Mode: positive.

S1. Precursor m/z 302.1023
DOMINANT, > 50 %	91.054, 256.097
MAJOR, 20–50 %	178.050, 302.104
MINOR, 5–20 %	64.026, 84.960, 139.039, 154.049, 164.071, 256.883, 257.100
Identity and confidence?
C16H16NO5+; most likely C16H15NO5 as [M+H]+. No structure assigned. (p = 0.89). Observed at 3.9 min.

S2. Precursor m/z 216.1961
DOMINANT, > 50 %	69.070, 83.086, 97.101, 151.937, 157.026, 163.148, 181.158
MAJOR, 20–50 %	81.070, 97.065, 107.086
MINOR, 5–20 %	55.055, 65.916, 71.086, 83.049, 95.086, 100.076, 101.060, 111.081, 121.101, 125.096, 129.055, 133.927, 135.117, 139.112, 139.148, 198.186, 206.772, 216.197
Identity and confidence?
Composition C12H26NO2+; not identified further. (p = 1.00). Observed at 4.1 min.
Ranked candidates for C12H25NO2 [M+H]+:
  12-hydroxydodecanamide, NC(=O)CCCCCCCCCCCO: 0.15
  3-hydroxydodecanamide, CCCCCCCCCC(O)CC(N)=O: 0.07
  not listed: 0.78

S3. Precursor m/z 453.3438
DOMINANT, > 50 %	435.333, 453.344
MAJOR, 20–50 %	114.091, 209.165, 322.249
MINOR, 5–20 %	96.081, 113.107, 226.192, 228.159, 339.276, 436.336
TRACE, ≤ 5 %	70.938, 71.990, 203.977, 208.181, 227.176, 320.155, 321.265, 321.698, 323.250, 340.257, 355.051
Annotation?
Composition C24H45N4O4+; not identified further. (p = 0.99). Observed at 2.9 min.

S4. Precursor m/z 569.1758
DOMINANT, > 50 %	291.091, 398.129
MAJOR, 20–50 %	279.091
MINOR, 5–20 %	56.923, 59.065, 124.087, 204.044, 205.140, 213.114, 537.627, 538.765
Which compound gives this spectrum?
C25H29N8O4S2+; most likely C25H28N8O4S2 as [M+H]+. No structure assigned. Likely class: Benzene and substituted derivatives. (p = 0.93). Observed at 3.8 min.
Ranked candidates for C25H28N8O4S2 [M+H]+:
  Cc1cc(C)nc(NS(=O)(=O)c2ccc(NCNc3ccc(S(=O)(=O)Nc4nc(C)cc(C)n4)cc3)cc2)n1 (in silico): 0.19
  Cc1cc(NS(=O)(=O)c2ccc(NCNc3ccc(S(=O)(=O)Nc4cc(C)nc(C)n4)cc3)cc2)nc(C)n1 (in silico): 0.03
  not listed: 0.78

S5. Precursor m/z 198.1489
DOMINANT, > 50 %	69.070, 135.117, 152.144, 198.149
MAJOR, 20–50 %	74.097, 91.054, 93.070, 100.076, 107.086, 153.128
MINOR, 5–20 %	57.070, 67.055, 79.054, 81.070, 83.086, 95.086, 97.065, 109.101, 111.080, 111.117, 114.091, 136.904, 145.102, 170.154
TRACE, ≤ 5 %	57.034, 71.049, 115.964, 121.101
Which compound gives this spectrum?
Composition C11H20NO2+; not identified further. (p = 1.00). Observed at 3.6 min.

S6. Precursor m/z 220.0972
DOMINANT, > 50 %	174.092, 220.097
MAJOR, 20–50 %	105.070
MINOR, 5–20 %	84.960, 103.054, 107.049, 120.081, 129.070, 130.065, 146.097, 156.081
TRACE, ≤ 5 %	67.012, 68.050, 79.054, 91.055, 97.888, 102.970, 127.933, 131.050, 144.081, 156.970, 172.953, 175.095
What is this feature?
Composition C12H14NO3+; not identified further. (p = 0.98). Observed at 2.9 min.

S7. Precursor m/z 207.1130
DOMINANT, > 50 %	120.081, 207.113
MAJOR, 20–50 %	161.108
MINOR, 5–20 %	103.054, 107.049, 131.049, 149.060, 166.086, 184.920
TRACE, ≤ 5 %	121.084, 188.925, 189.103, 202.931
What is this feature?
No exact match. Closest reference: N-acetylphenylalanine, CC(=O)NC(Cc1ccccc1)C(=O)O ([M+H]+ 208.0968), shifted by -0.9840 (+HN -O). Likely C11H14N2O2, observed as [M+H]+. The scaffold is a hypothesis. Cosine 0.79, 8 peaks. Observed at 0.9 min.

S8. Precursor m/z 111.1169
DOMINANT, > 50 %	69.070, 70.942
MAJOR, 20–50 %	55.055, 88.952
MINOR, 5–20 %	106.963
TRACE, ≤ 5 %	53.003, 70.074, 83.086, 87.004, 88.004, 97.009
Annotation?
Composition C8H15+; not identified further. (p = 0.99). Observed at 2.2 min.

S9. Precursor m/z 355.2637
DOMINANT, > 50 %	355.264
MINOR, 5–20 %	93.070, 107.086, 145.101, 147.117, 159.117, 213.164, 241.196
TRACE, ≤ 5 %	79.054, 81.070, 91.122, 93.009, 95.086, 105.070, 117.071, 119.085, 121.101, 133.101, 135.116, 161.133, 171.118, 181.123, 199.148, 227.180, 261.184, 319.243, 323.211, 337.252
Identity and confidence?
Composition C24H35O2+; not identified further. (p = 1.00). Observed at 4.3 min.

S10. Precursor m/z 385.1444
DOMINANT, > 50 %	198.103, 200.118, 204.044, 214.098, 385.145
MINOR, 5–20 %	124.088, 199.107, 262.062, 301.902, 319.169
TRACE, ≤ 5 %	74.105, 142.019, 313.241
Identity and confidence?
C18H21N6O2S+; most likely C18H20N6O2S as [M+H]+. No structure assigned. (p = 0.98). Observed at 4.2 min.
Ranked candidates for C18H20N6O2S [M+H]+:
  Cc1cc(C)nc(Nc2ccc(S(=O)(=O)Nc3nc(C)cc(C)n3)cc2)n1 (in silico): 0.23
  not listed: 0.77

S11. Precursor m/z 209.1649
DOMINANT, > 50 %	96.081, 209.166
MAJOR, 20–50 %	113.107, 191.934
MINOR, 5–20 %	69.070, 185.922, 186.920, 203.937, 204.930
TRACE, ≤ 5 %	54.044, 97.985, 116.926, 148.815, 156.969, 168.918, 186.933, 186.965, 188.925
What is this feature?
Composition C12H21N2O+; not identified further. Another ion of the same compound would help confirm this. (p = 0.97). Observed at 0.8 min.

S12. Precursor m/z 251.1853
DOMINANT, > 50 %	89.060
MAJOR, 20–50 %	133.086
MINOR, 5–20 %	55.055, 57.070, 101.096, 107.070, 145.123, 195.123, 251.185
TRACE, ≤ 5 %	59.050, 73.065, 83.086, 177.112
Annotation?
[M+H]+, C12H26O5, CCCCOCCOCCOCCOCCO, Tetraethyleneglycol monobutyl ether [level 2]. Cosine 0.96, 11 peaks. Observed at 3.5 min.

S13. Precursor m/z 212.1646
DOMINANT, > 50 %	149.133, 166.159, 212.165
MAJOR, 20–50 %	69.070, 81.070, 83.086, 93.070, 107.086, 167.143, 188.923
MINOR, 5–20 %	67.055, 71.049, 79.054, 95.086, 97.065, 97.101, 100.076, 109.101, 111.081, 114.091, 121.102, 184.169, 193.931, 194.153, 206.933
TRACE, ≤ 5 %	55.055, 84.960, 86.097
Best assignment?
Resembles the [M+H-H2O]+ spectrum of Dodecanedioic acid (O=C(O)CCCCCCCCCCC(=O)O, m/z 213.1485); the precursor differs by +HN -O. Ion formula C12H22NO2+. Treat the relationship as a lead only. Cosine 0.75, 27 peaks. Observed at 4.0 min.

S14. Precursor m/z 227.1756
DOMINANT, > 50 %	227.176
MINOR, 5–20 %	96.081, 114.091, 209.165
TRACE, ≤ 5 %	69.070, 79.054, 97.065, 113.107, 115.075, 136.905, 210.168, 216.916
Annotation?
Composition C12H23N2O2+; not identified further. (p = 0.99). Observed at 0.8 min.

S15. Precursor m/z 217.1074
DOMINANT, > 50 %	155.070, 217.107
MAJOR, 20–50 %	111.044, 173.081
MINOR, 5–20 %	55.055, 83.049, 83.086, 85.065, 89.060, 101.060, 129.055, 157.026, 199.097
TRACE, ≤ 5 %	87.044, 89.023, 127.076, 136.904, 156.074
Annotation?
Composition C10H17O5+; not identified further. (p = 0.99). Observed at 2.7 min.

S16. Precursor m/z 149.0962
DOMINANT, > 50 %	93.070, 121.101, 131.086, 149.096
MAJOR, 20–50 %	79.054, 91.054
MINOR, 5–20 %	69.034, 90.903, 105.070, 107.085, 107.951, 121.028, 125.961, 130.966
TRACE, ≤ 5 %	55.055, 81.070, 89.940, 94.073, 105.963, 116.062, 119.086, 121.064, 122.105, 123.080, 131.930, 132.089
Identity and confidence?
Composition C10H13O+; not identified further. (p = 1.00). Observed at 4.2 min.

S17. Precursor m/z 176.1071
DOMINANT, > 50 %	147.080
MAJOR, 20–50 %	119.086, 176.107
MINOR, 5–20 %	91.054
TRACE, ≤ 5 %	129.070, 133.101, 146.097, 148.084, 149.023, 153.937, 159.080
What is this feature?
Composition C11H14NO+; not identified further. (p = 1.00). Observed at 4.3 min.

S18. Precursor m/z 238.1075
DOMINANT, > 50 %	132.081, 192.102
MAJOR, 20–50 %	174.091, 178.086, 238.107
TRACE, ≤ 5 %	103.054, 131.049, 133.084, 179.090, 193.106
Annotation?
Level 3: related to the [M+H]+ ion of a known compound, O=C(O)CC(NC(Cc1ccccc1)C(=O)O)C(=O)O, with -CO2 (-43.9898 Da). That gives C12H15NO4 ([M+H]+). Likely change: a carboxyl group missing. Treat the relationship as a lead only. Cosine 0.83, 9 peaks. Observed at 0.6 min.

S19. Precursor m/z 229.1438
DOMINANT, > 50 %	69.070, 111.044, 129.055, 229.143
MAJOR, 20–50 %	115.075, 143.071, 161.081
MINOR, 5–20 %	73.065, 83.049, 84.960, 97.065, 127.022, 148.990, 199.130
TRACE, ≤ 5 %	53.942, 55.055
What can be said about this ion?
Composition C12H21O4+; not identified further. (p = 0.99). Observed at 4.1 min.

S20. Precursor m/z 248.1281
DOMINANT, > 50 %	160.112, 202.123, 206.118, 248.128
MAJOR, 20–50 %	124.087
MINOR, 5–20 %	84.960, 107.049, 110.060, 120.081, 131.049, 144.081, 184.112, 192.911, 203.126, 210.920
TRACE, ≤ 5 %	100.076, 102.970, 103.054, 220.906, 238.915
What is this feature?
C14H18NO3+; most likely C14H17NO3 as [M+H]+. No structure assigned. Likely class: Carboxylic acids and derivatives. (p = 0.97). Observed at 4.0 min.
Ranked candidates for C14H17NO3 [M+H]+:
  2-(4-oxopent-2-en-2-ylamino)-3-phenylpropanoic acid, CC(=O)C=C(C)NC(Cc1ccccc1)C(=O)O: 0.44
  not listed: 0.56

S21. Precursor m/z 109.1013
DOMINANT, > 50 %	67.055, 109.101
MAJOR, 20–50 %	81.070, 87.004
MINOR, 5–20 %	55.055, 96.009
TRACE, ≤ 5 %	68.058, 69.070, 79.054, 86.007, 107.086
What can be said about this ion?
Composition C8H13+; not identified further. (p = 1.00). Observed at 2.7 min.

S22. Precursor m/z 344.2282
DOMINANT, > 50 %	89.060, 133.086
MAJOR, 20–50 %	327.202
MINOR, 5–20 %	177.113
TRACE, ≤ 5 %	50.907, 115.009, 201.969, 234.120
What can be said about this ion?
heptaethylene glycol, OCCOCCOCCOCCOCCOCCOCCO; C14H30O8, [M+NH4]+. No standard was run. (p = 0.95). Observed at 2.2 min.
Ranked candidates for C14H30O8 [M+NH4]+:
  heptaethylene glycol, OCCOCCOCCOCCOCCOCCOCCO: 0.95
  not listed: 0.05

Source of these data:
MS platform: Q Exactive
Preparation in this study: Bile acid standards analysed by reverse-phase C18 UHPLC on a Thermo Q Exactive in positive electrospray mode with MS/MS; sulfadimethoxine internal standard.
Method: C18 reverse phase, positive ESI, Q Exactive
Run type: standard
Material: cholic acid conjugated with Phe
Data set: ONR Primary Bile acids
Tags: GNPS, Metabolomics, Bile acids
Repository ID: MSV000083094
